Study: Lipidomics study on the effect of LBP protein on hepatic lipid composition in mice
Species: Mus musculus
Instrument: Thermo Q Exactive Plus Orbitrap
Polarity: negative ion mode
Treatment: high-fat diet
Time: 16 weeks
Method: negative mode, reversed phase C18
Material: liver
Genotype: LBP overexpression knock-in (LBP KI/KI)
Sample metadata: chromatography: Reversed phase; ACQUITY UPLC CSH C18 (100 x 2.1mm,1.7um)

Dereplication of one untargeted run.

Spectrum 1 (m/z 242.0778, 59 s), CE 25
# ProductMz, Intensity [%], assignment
78.9573, 11, 
94.9231, 1, 
109.0386, 1, 
124.0049, 1, 
152.9940, 12, C3H6O5P-
168.0411, 34, C4H11NO4P-
171.0045, 3, C3H8O6P-
182.0074, 1, 
182.0802, 1, 
225.1466, 1, 
242.0779, 100, C7H17NO6P- precursor
What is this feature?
The ion is C7H17NO6P-. Estimated probability 1.00.

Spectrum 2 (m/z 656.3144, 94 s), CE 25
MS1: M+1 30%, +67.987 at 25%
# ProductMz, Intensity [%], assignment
89.0227, 44, 
112.9838, 100, C2H2NaO4-
156.0348, 3, 
226.7802, 3, 
226.8034, 9, 
235.8809, 3, 
303.2295, 5, 
327.2309, 5, C22H31O2-
414.4969, 3, 
466.1101, 3, 
502.1259, 3, 
528.3057, 3, 
552.3065, 5, C29H47NO7P-
What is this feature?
The ion is C30H52NNaO11P-. Another ion of the same compound would help confirm this. Estimated probability 0.98.

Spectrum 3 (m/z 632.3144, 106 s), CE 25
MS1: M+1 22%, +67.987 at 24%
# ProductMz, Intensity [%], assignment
89.0227, 46, C3H5O3-
92.9257, 8, 
110.9287, 7, 
112.9840, 100, C2H2NaO4-
137.0209, 5, C5H6NaO3-
168.0374, 5, 
197.1469, 5, 
251.1792, 5, C19H23-
What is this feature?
The ion is C28H52NNaO11P-. Another ion of the same compound would help confirm this. Estimated probability 0.98.

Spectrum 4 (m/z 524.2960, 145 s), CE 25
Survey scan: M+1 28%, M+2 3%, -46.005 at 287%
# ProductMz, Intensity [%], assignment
78.9573, 12, 
100.9847, 2, 
152.9940, 98, C3H6O5P-
171.0044, 4, C3H8O6P-
204.1966, 2, 
224.0917, 2, 
226.9199, 4, 
252.7978, 1, 
317.8690, 2, 
327.2332, 2, 
375.2798, 2, 
437.2644, 100, C21H42O7P-
524.2967, 18, C24H47NO9P- precursor
Identity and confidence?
The ion is C24H47NO9P-. Estimated probability 1.00.

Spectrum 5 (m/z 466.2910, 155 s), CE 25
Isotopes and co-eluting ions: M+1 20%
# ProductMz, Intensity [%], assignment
91.0976, 4, 
124.0061, 5, 
196.0363, 7, C5H11NO5P-
207.8661, 4, 
269.2469, 100, C17H33O2-
269.2777, 7, 
319.2659, 4, 
466.2892, 39, C22H45NO7P- precursor
Annotation?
LPE 17:0, C22H46NO7P, [M-H]-; lysophosphatidylethanolamine by its class-specific fragments.

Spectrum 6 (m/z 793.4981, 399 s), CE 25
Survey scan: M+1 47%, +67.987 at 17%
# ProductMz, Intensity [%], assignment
110.9338, 6, 
112.9831, 7, 
230.2695, 8, 
248.9582, 6, 
279.2306, 100, C18H31O2-
303.2309, 96, C20H31O2-
316.8876, 5, 
384.8727, 9, 
452.8574, 7, 
520.8499, 6, 
793.5002, 33, C44H74O10P- precursor
Best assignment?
Tentative composition C44H74O10P-.

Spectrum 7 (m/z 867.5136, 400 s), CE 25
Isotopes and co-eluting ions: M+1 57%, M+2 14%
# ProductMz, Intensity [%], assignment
112.9840, 9, 
127.9141, 8, 
135.0592, 7, 
136.0428, 8, 
231.2098, 8, C17H27-
283.2408, 32, C21H31-
285.2575, 22, C21H33-
327.2304, 64, C22H31O2-
329.2464, 100, C22H33O2-
332.0580, 8, 
338.0386, 8, 
597.5433, 9, 
867.5109, 21, C50H76O10P- precursor
Best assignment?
C50H76O10P-; most likely C50H77O10P as [M-H]-. No structure assigned. Estimated probability 0.97.

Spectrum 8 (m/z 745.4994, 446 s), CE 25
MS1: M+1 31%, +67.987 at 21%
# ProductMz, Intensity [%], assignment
110.9280, 8, 
152.9940, 7, C3H6O5P-
195.9527, 4, 
227.1282, 9, 
227.1504, 7, 
253.2153, 90, C16H29O2-
281.2465, 100, C18H33O2-
320.8908, 5, 
410.6625, 5, 
699.4694, 11, 
745.4965, 46, C40H74O10P- precursor
Best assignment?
[M-H]- of PG 16:1_18:1, C40H75O10P (rule-based lipid annotation). Chain lengths come from the fragments; sn-positions and double-bond positions are open.

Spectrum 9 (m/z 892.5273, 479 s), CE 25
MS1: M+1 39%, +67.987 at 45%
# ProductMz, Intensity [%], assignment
110.9357, 5, 
112.9838, 100, C2H2NaO4-
116.0720, 4, 
120.0104, 3, 
224.1601, 3, 
386.7184, 3, 
What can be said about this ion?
The ion is C46H80NNaO12P-. Another ion of the same compound would help confirm this. Estimated probability 0.94.

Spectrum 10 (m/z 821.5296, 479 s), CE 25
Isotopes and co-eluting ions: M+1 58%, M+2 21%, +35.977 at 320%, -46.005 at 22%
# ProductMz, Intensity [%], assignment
198.0829, 3, 
230.9278, 3, 
231.2110, 4, 
281.2469, 100, C18H33O2-
285.2564, 18, C21H33-
329.2461, 79, C22H33O2-
637.1745, 4, 
821.5283, 36, C46H78O10P- precursor
Identity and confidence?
The ion is C46H78O10P-. Estimated probability 1.00.

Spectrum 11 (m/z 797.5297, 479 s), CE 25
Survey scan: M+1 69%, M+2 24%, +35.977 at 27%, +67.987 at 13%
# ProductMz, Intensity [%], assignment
92.0376, 3, 
95.0272, 3, 
110.9299, 4, 
281.2466, 100, C18H33O2-
305.2466, 96, C20H33O2-
797.5274, 40, C44H78O10P- precursor
Annotation?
Tentative composition C44H78O10P-.

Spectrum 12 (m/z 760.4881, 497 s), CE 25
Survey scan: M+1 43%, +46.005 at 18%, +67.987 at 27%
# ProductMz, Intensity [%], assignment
112.9830, 4, 
133.1000, 4, 
140.0102, 11, C2H7NO4P-
196.0355, 7, 
227.1778, 10, C17H23-
231.2244, 5, 
255.2311, 100, C16H31O2-
281.2254, 79, C21H29-
325.2148, 50, C22H29O2-
332.0503, 5, 
452.2730, 23, 
595.0864, 4, 
760.4867, 54, C43H71NO8P- precursor
Annotation?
The ion is C43H71NO8P-. Estimated probability 0.98.
